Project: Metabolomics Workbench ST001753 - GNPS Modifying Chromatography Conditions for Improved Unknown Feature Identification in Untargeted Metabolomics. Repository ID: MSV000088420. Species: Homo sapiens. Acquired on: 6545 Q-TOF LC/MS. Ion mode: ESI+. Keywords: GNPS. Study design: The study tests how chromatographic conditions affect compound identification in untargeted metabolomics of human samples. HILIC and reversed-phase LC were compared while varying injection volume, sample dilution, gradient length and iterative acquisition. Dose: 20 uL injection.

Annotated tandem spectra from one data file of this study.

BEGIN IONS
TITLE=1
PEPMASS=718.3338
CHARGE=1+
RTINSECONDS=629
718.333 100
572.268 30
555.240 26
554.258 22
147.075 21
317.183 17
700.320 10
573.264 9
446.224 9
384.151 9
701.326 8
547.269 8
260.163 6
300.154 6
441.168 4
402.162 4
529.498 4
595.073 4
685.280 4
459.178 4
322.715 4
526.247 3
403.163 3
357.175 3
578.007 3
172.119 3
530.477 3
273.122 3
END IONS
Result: Formula C38H42F3N7O4 ([M+H]+), rings plus double bonds: 20. No structure assigned.
Fragment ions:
172.119 = C6H14N5O+
273.122 = C15H17N2O3+
403.163 = C22H22F3N2O2+
441.168 = C21H22FN6O4+
555.240 = C32H32FN4O4+ (C6H11F2N3 lost)
572.268 = C32H35FN5O4+ (C6H8F2N2 lost)
573.264 = C36H34FN4O2+ (C2H9F2N3O2 lost)
700.320 = C38H41F3N7O3+ (H2O lost)
701.326 = C38H42F3N7O3+•
718.333 = precursor

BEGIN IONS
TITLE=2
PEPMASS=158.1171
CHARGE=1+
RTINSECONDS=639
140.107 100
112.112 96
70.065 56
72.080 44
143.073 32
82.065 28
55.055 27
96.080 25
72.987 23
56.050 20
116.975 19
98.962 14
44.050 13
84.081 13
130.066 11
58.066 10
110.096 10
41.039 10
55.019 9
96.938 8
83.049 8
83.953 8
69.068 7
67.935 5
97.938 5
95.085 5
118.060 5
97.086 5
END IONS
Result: Ion C8H16NO2+, likely [M+H]+ of C8H15NO2; structure open.
Fragment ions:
41.039 = C3H5+ (C5H11NO2 lost)
55.055 = C4H7+ (C4H9NO2 lost)
56.050 = C3H6N+ (C5H10O2 lost)
70.065 = C4H8N+ (C4H8O2 lost)
72.080 = C4H10N+ (C4H6O2 lost)
82.065 = C5H8N+ (C3H8O2 lost)
83.049 = C5H7O+ (C3H9NO lost)
84.081 = C5H10N+ (C3H6O2 lost)
95.085 = C7H11+ (CH5NO2 lost)
110.096 = C7H12N+ (CH4O2 lost)
112.112 = C7H14N+ (CH2O2 lost)
140.107 = C8H14NO+ (H2O lost)

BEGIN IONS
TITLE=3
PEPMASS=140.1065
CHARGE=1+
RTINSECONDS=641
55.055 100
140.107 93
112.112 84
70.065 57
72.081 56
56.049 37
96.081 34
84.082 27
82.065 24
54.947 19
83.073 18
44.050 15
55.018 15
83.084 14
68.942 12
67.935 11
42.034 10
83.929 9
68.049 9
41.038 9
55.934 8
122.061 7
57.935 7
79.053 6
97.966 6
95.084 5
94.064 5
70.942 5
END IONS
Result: Composition C8H14NO+; not identified further.
Fragment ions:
41.038 = C3H5+ (C5H9NO lost)
42.034 = C2H4N+ (C6H10O lost)
44.050 = C2H6N+ (C6H8O lost)
55.018 = C3H3O+ (C5H11N lost)
55.055 = C4H7+ (C4H7NO lost)
56.049 = C3H6N+ (C5H8O lost)
68.049 = C4H6N+ (C4H8O lost)
70.065 = C4H8N+ (C4H6O lost)
72.081 = C4H10N+ (C4H4O lost)
82.065 = C5H8N+ (C3H6O lost)
84.082 = C5H10N+ (C3H4O lost)
96.081 = C6H10N+ (C2H4O lost)
112.112 = C7H14N+ (CO lost)
140.107 = precursor
